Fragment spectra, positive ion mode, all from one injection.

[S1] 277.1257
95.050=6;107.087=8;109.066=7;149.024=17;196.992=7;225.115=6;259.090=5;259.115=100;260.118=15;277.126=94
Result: Ion formula C10H22NaO7+; adduct and structure open. This ion alone may not settle the call. (p = 0.96). Observed at 1.4 min.
Peaks:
95.050: C6H7O+
259.115: C10H20NaO6+ (H2O lost)
277.126: C10H22NaO7+ (precursor)

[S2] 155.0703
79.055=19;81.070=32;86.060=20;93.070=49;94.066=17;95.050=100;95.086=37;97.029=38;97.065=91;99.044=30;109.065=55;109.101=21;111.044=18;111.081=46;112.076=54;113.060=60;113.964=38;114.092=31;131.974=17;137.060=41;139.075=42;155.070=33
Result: Ion formula C8H11O3+; adduct and structure open. (p = 0.99). Observed at 1.2 min.
Peaks:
79.055: C6H7+ (C2H4O3 lost)
81.070: C6H9+ (C2H2O3 lost)
93.070: C7H9+ (CH2O3 lost)
95.050: C6H7O+ (C2H4O2 lost)
97.029: C5H5O2+ (C3H6O lost)
97.065: C6H9O+ (C2H2O2 lost)
99.044: C5H7O2+ (C3H4O lost)
109.065: C7H9O+ (CH2O2 lost)
111.044: C6H7O2+ (C2H4O lost)
111.081: C7H11O+ (CO2 lost)
113.060: C6H9O2+ (C2H2O lost)
137.060: C8H9O2+ (H2O lost)
155.070: C8H11O3+ (precursor)

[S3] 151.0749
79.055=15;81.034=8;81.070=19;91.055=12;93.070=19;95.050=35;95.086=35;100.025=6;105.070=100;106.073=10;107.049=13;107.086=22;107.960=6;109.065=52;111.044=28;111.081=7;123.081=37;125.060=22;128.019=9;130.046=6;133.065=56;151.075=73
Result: Ion formula C9H11O2+; adduct and structure open. (p = 1.00). Observed at 1.4 min.
Peaks:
79.055: C6H7+ (C3H4O2 lost)
81.034: C5H5O+ (C4H6O lost)
81.070: C6H9+ (C3H2O2 lost)
91.055: C7H7+ (C2H4O2 lost)
93.070: C7H9+ (C2H2O2 lost)
95.050: C6H7O+ (C3H4O lost)
95.086: C7H11+ (C2O2 lost)
105.070: C8H9+ (CH2O2 lost)
107.049: C7H7O+ (C2H4O lost)
107.086: C8H11+ (CO2 lost)
109.065: C7H9O+ (C2H2O lost)
111.044: C6H7O2+ (C3H4 lost)
125.060: C7H9O2+ (C2H2 lost)
133.065: C9H9O+ (H2O lost)
151.075: C9H11O2+ (precursor)

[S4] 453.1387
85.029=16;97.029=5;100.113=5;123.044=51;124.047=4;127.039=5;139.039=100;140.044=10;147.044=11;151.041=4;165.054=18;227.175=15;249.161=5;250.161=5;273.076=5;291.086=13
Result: C21H25O11+; most likely C21H24O11 as [M+H]+. No structure assigned. (p = 0.97). Observed at 1.5 min.
Peaks:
85.029: C4H5O2+
97.029: C5H5O2+
123.044: C7H7O2+
127.039: C6H7O3+
139.039: C7H7O3+
147.044: C9H7O2+
165.054: C9H9O3+
273.076: C15H13O5+
291.086: C15H15O6+
Possible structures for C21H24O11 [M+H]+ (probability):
Catechin 7-O-glucopyranoside, OCC1OC(Oc2cc(O)c3c(c2)OC(c2ccc(O)c(O)c2)C(O)C3)C(O)C(O)C1O (0.50)
Catechin-5-O-glucoside, OCC1OC(Oc2cc(O)cc3c2CC(O)C(c2ccc(O)c(O)c2)O3)C(O)C(O)C1O (0.17)
Catechin 4'-O-glucopyranoside, OCC1OC(Oc2ccc(C3Oc4cc(O)cc(O)c4CC3O)cc2O)C(O)C(O)C1O (0.07)
Catechin 3'-glucoside, OCC1OC(Oc2cc(C3Oc4cc(O)cc(O)c4CC3O)ccc2O)C(O)C(O)C1O (0.05)
none of these (0.21)

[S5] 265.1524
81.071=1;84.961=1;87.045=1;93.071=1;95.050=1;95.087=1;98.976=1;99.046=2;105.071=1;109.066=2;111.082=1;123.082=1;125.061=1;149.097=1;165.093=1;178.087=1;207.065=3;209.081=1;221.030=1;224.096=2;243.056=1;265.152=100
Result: Unknown. Observed at 1.4 min.

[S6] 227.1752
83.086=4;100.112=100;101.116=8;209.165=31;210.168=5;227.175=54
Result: Ion formula C12H23N2O2+; adduct and structure open. (p = 1.00). Observed at 1.5 min.
Peaks:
83.086: C6H11+
100.112: C6H14N+
209.165: C12H21N2O+ (H2O lost)
227.175: C12H23N2O2+ (precursor)

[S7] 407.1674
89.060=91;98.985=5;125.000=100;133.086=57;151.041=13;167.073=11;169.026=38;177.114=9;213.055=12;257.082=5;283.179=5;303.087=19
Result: No confident match or formula. Observed at 1.3 min.

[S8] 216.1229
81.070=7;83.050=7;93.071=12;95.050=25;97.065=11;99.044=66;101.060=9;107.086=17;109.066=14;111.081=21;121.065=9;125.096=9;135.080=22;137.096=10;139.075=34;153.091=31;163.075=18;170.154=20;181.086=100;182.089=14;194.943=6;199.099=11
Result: Ion formula C10H18NO4+; adduct and structure open. Possibly formed in the source. (p = 1.00). Observed at 1.5 min.
Peaks:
81.070: C6H9+
83.050: C5H7O+
95.050: C6H7O+
97.065: C6H9O+
99.044: C5H7O2+
101.060: C5H9O2+
107.086: C8H11+
111.081: C7H11O+
121.065: C8H9O+ (C2H9NO3 lost)
125.096: C8H13O+ (C2H5NO3 lost)
137.096: C9H13O+ (CH5NO3 lost)
139.075: C8H11O2+ (C2H7NO2 lost)
153.091: C9H13O2+ (CH5NO2 lost)
163.075: C10H11O2+ (2 H2O + NH3 lost)
181.086: C10H13O3+ (H2O + NH3 lost)

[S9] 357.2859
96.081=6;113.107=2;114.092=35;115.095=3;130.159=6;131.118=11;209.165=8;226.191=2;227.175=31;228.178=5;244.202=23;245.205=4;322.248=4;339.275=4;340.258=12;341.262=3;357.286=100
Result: C18H37N4O3+; most likely C18H36N4O3 as [M+H]+. No structure assigned. (p = 0.99). Observed at 1.5 min.
Peaks:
96.081: C6H10N+
113.107: C6H13N2+
114.092: C6H12NO+
130.159: C8H20N+
131.118: C6H15N2O+
209.165: C12H21N2O+
227.175: C12H23N2O2+
244.202: C12H26N3O2+
322.248: C18H32N3O2+ (H2O + NH3 lost)
339.275: C18H35N4O2+ (H2O lost)
340.258: C18H34N3O3+ (NH3 lost)
357.286: C18H37N4O3+ (precursor)
Possible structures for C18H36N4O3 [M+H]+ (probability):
NCCCCCC(=O)NCCCCCC(=O)NCCCCCC(N)=O (in silico) (0.21)
none of these (0.79)

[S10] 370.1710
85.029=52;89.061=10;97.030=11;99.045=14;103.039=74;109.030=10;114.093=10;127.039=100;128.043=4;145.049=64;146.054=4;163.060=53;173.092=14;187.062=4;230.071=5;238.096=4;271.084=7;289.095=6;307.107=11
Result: C14H28NO10+; most likely C14H24O10 as [M+NH4]+. No structure assigned. (p = 0.98). Observed at 1.3 min.
Peaks:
85.029: C4H5O2+
103.039: C4H7O3+
127.039: C6H7O3+
145.049: C6H9O4+
163.060: C6H11O5+
Possible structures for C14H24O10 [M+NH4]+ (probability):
CCOC1OC(COC(=O)CC(C)(O)CC(=O)O)C(O)C(O)C1O (0.23)
CCOC1OC(CO)C(OC(=O)CC(C)(O)CC(=O)O)C(O)C1O (0.07)
none of these (0.70)

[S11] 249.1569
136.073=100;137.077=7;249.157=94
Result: Ion formula C12H22N2NaO2+; adduct and structure open. (p = 0.98). Observed at 1.1 min.
Peaks:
136.073: C6H11NNaO+
249.157: C12H22N2NaO2+ (precursor)

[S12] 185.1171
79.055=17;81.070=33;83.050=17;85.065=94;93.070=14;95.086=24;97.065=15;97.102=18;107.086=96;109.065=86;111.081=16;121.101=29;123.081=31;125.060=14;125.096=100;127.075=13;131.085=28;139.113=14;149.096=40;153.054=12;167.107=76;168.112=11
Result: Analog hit: 6-[(2Z)-pent-2-en-1-yl]oxan-2-one | CCC=CCC1CCCC(=O)O1 | [M+H]+ | delta +15.9949 | +O. 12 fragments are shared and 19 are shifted. Likely C10H16O3, observed as [M+H]+. The scaffold is a hypothesis. Observed at 1.5 min.
Peaks:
79.055: C6H7+
81.070: C6H9+
83.050: C5H7O+
85.065: C5H9O+
93.070: C7H9+ (C3H8O3 lost)
95.086: C7H11+ (C3H6O3 lost)
97.065: C6H9O+ (C4H8O2 lost)
97.102: C7H13+ (C3H4O3 lost)
107.086: C8H11+ (C2H6O3 lost)
109.065: C7H9O+ (C3H8O2 lost)
111.081: C7H11O+ (C3H6O2 lost)
125.060: C7H9O2+ (C3H8O lost)
125.096: C8H13O+ (C2H4O2 lost)
127.075: C7H11O2+ (C3H6O lost)
149.096: C10H13O+ (2 H2O lost)
167.107: C10H15O2+ (H2O lost)

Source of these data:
Source given for the study: Bike
Mass spectrometer: Q Exactive
Preparation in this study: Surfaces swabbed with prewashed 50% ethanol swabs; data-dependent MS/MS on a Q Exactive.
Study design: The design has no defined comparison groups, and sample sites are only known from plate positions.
This injection: extract: 50% ethanol swab; setting: bike and helmet surfaces; material: swab of bike, helmet or lock surface
Dataset: Wide MS Course Human Habitat Group 1
